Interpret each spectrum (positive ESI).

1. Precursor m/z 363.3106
57.069 Th, 14 (C4H9+)
71.085 Th, 24 (C5H11+)
73.064 Th, 4 (C4H9O+)
85.101 Th, 18 (C6H13+)
89.059 Th, 100
97.100 Th, 5 (C7H13+)
107.070 Th, 12 (C4H11O3+)
133.085 Th, 59
151.096 Th, 15 (C6H15O4+)
177.111 Th, 9
195.122 Th, 27 (C8H19O5+)
299.159 Th, 4
317.110 Th, 4
331.258 Th, 4
-> C20H42O5, [M+H]+: 3,6,9,12-Tetraoxatetracosan-1-ol or an isomer (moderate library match). CCCCCCCCCCCCOCCOCCOCCOCCO Branching and double-bond position are not determined by this spectrum. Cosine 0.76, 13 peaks. tR 15.9 min.

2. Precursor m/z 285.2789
57.070 Th, 33 (C4H9+)
69.069 Th, 20 (C5H9+)
71.085 Th, 53 (C5H11+)
83.085 Th, 20 (C6H11+)
85.101 Th, 46 (C6H13+)
89.059 Th, 39
95.085 Th, 20 (C7H11+)
97.101 Th, 20 (C7H13+)
103.075 Th, 43 (C5H11O2+)
121.064 Th, 45
211.075 Th, 20
257.154 Th, 23
267.174 Th, 33
285.278 Th, 100 (C18H37O2+ precursor)
-> Ion C18H37O2+, likely [M+H]+ of C18H36O2; structure open. Likely class: Fatty Acyls. (p = 0.97). tR 15.5 min.

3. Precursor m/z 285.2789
57.069 Th, 36 (C4H9+)
71.085 Th, 54 (C5H11+)
83.085 Th, 22 (C6H11+)
85.101 Th, 47 (C6H13+)
89.059 Th, 43
95.085 Th, 25 (C7H11+)
97.101 Th, 23 (C7H13+)
103.075 Th, 45 (C5H11O2+)
117.090 Th, 21 (C6H13O2+)
121.064 Th, 49
211.075 Th, 21
257.154 Th, 21
267.174 Th, 42
285.277 Th, 100 (C18H37O2+ precursor)
-> Ion C18H37O2+, likely [M+H]+ of C18H36O2; structure open. (p = 0.97). tR 15.7 min.

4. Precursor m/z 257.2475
57.070 Th, 39 (C4H9+)
71.085 Th, 58 (C5H11+)
83.085 Th, 22 (C6H11+)
85.101 Th, 49 (C6H13+)
89.059 Th, 46
95.085 Th, 25 (C7H11+)
103.075 Th, 51 (C5H11O2+)
117.090 Th, 23 (C6H13O2+)
197.131 Th, 23
211.147 Th, 25
229.120 Th, 26
239.107 Th, 23
239.142 Th, 41
257.248 Th, 100 (C16H33O2+ precursor)
-> Ion formula C16H33O2+; adduct and structure open. Likely class: Fatty Acyls. (p = 0.99). tR 15.9 min.
Chance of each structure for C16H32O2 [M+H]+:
- 25% Methyl pentadecanoate, CCCCCCCCCCCCCCC(=O)OC
- 5% Tetradecyl acetate, CCCCCCCCCCCCCCOC(C)=O
- 4% 9,13-dimethyltetradecanoic acid, CC(C)CCCC(C)CCCCCCCC(=O)O
- 3% Palmitic acid, CCCCCCCCCCCCCCCC(=O)O
- 63% something else

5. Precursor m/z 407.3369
57.069 Th, 8 (C4H9+)
71.085 Th, 20 (C5H11+)
73.064 Th, 4 (C4H9O+)
85.101 Th, 19 (C6H13+)
87.043 Th, 3 (C4H7O2+)
89.059 Th, 100
97.101 Th, 4 (C7H13+)
107.070 Th, 10
130.086 Th, 4
133.085 Th, 63
151.096 Th, 6 (C6H15O4+)
177.111 Th, 10
195.122 Th, 5 (C8H19O5+)
239.148 Th, 8 (C10H23O6+)
-> Formula C22H46O6, ion [M+H]+. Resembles Laureth-5 (CCCCCCCCCCCCOCCOCCOCCOCCOCCO) but not peak for peak; possibly an isomer. Chain isomers are possible. (Organooxygen compounds). tR 15.8 min.

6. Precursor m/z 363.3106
57.070 Th, 10 (C4H9+)
71.085 Th, 20 (C5H11+)
73.065 Th, 4
85.101 Th, 14 (C6H13+)
89.059 Th, 100
107.070 Th, 15 (C4H11O3+)
130.086 Th, 5
133.085 Th, 61
151.096 Th, 10 (C6H15O4+)
177.111 Th, 9
195.122 Th, 22 (C8H19O5+)
303.195 Th, 4
327.230 Th, 5
345.206 Th, 4
-> [M+H]+ of C20H42O5: 3,6,9,12-Tetraoxatetracosan-1-ol, CCCCCCCCCCCCOCCOCCOCCOCCO, or an isomer much like it. Likely class: Organooxygen compounds. (p = 0.90). tR 15.6 min.
Chance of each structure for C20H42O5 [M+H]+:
- 43% 3,6,9,12-Tetraoxatetracosan-1-ol, CCCCCCCCCCCCOCCOCCOCCOCCO
- 57% something else

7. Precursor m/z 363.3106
57.069 Th, 11 (C4H9+)
71.085 Th, 23 (C5H11+)
85.100 Th, 19 (C6H13+)
89.059 Th, 100
107.069 Th, 14 (C4H11O3+)
130.085 Th, 4
133.085 Th, 60
147.116 Th, 3
151.096 Th, 13 (C6H15O4+)
177.112 Th, 7
195.122 Th, 22 (C8H19O5+)
327.228 Th, 3
345.170 Th, 5
345.242 Th, 4
-> Formula C20H42O5, ion [M+H]+. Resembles 3,6,9,12-Tetraoxatetracosan-1-ol (O(CCO)CCOCCOCCOCCCCCCCCCCCC) but not peak for peak; possibly an isomer. Branching and double-bond position are not determined by this spectrum. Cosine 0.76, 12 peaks. tR 15.6 min.

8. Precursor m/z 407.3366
57.069 Th, 10 (C4H9+)
71.085 Th, 19 (C5H11+)
73.064 Th, 3 (C4H9O+)
85.101 Th, 19 (C6H13+)
89.059 Th, 100
97.101 Th, 4 (C7H13+)
107.070 Th, 11
111.116 Th, 3 (C8H15+)
113.132 Th, 3 (C8H17+)
133.085 Th, 63
151.096 Th, 6 (C6H15O4+)
177.111 Th, 12
195.122 Th, 5 (C8H19O5+)
239.148 Th, 8 (C10H23O6+)
-> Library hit: Laureth-5; C22H46O6; [M+H]+; CCCCCCCCCCCCOCCOCCOCCOCCOCCO. Branching and double-bond position are not determined by this spectrum. tR 15.6 min.

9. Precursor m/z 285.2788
57.070 Th, 33 (C4H9+)
69.069 Th, 21 (C5H9+)
71.085 Th, 52 (C5H11+)
83.085 Th, 22 (C6H11+)
85.101 Th, 43 (C6H13+)
89.059 Th, 42
95.085 Th, 26 (C7H11+)
97.101 Th, 19 (C7H13+)
103.075 Th, 45 (C5H11O2+)
121.064 Th, 46
149.132 Th, 20 (C11H17+)
257.153 Th, 21
267.174 Th, 39
285.278 Th, 100 (C18H37O2+ precursor)
-> Ion C18H37O2+, likely [M+H]+ of C18H36O2; structure open. Likely class: Fatty Acyls. (p = 0.97). tR 15.7 min.

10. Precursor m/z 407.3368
57.070 Th, 11 (C4H9+)
71.085 Th, 20 (C5H11+)
73.065 Th, 4 (C4H9O+)
85.101 Th, 16 (C6H13+)
89.059 Th, 100
95.085 Th, 3
97.100 Th, 5 (C7H13+)
107.070 Th, 9
130.085 Th, 3
133.085 Th, 61
151.096 Th, 8 (C6H15O4+)
177.112 Th, 10
195.122 Th, 5 (C8H19O5+)
239.148 Th, 9 (C10H23O6+)
-> Level 2: Laureth-5 | C22H46O6 | [M+H]+ | CCCCCCCCCCCCOCCOCCOCCOCCOCCO Chain, branch and double-bond positions are not determined. Belongs to Organooxygen compounds. tR 16.0 min.

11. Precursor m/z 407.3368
57.069 Th, 10 (C4H9+)
71.085 Th, 18 (C5H11+)
83.085 Th, 3 (C6H11+)
85.100 Th, 20 (C6H13+)
87.043 Th, 3 (C4H7O2+)
89.059 Th, 100
97.100 Th, 4 (C7H13+)
107.070 Th, 8
133.085 Th, 61
151.096 Th, 8 (C6H15O4+)
177.111 Th, 9
195.121 Th, 4 (C8H19O5+)
239.148 Th, 5 (C10H23O6+)
407.335 Th, 7 (C22H47O6+ precursor)
-> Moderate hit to Laureth-5, O(CCCCCCCCCCCC)CCOCCOCCOCCOCCO; C22H46O6 as [M+H]+. The formula is firmer than the structure. Chain, branch and double-bond positions are not determined. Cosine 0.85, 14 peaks. tR 16.0 min.

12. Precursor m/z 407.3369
57.070 Th, 11 (C4H9+)
71.085 Th, 20 (C5H11+)
83.086 Th, 4 (C6H11+)
85.101 Th, 17 (C6H13+)
87.044 Th, 4 (C4H7O2+)
89.059 Th, 100
107.069 Th, 8
130.086 Th, 3
133.085 Th, 65
151.095 Th, 7 (C6H15O4+)
177.111 Th, 8
195.122 Th, 4 (C8H19O5+)
239.148 Th, 9 (C10H23O6+)
407.333 Th, 8 (C22H47O6+ precursor)
-> Putatively Laureth-5 (C22H46O6, [M+H]+): CCCCCCCCCCCCOCCOCCOCCOCCOCCO The spectrum does not place double bonds or branches. Class: Organic oxygen compounds > Organooxygen compounds. tR 15.8 min.

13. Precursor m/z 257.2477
57.070 Th, 40 (C4H9+)
69.069 Th, 21 (C5H9+)
71.085 Th, 52 (C5H11+)
83.085 Th, 26 (C6H11+)
85.101 Th, 37 (C6H13+)
89.059 Th, 51
95.085 Th, 25 (C7H11+)
103.075 Th, 46 (C5H11O2+)
117.090 Th, 22 (C6H13O2+)
197.131 Th, 20
211.148 Th, 23
239.107 Th, 21
239.142 Th, 33
257.248 Th, 100 (C16H33O2+ precursor)
-> Ion formula C16H33O2+; adduct and structure open. Likely class: Fatty Acyls. (p = 1.00). tR 15.7 min.
Chance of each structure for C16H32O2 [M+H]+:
- 28% Methyl pentadecanoate, CCCCCCCCCCCCCCC(=O)OC
- 9% Tetradecyl acetate, CCCCCCCCCCCCCCOC(C)=O
- 5% Ethyl myristate, CCCCCCCCCCCCCC(=O)OCC
- 58% something else

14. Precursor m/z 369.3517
95.085 Th, 13 (C7H11+)
109.101 Th, 12 (C8H13+)
123.116 Th, 8 (C9H15+)
135.116 Th, 18 (C10H15+)
147.116 Th, 25 (C11H15+)
149.132 Th, 9 (C11H17+)
161.132 Th, 21 (C12H17+)
175.148 Th, 9 (C13H19+)
189.164 Th, 8 (C14H21+)
215.179 Th, 8 (C16H23+)
233.226 Th, 8 (C17H29+)
243.210 Th, 9 (C18H27+)
259.242 Th, 10 (C19H31+)
369.350 Th, 100 (C27H45+ precursor)
-> Ion formula C27H45+; adduct and structure open. (p = 1.00). tR 15.7 min.

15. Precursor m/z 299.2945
57.069 Th, 5 (C4H9+)
69.069 Th, 4 (C5H9+)
71.085 Th, 8 (C5H11+)
83.085 Th, 6 (C6H11+)
85.101 Th, 7 (C6H13+)
91.054 Th, 6
97.101 Th, 6 (C7H13+)
103.075 Th, 12 (C5H11O2+)
117.090 Th, 8 (C6H13O2+)
121.101 Th, 4 (C9H13+)
135.116 Th, 4 (C10H15+)
149.132 Th, 4 (C11H17+)
281.154 Th, 4
299.294 Th, 100 (C19H39O2+ precursor)
-> Ion C19H39O2+, likely [M+H]+ of C19H38O2; structure open. (p = 0.98). tR 15.7 min.
Chance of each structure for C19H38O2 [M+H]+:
- 26% Methyl stearate, CCCCCCCCCCCCCCCCCC(=O)OC
- 74% something else

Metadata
Source given for the study: environmental samples
Instrument: LTQ Orbitrap Elite
Method: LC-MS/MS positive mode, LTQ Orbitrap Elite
Latitude and longitude as deposited: 32.55 N, 117.08 W
Material: seawater or river water
Site: Tijuana River
Setting: river water (Tijuana River)
Extract: PPL solid-phase extraction
Dataset: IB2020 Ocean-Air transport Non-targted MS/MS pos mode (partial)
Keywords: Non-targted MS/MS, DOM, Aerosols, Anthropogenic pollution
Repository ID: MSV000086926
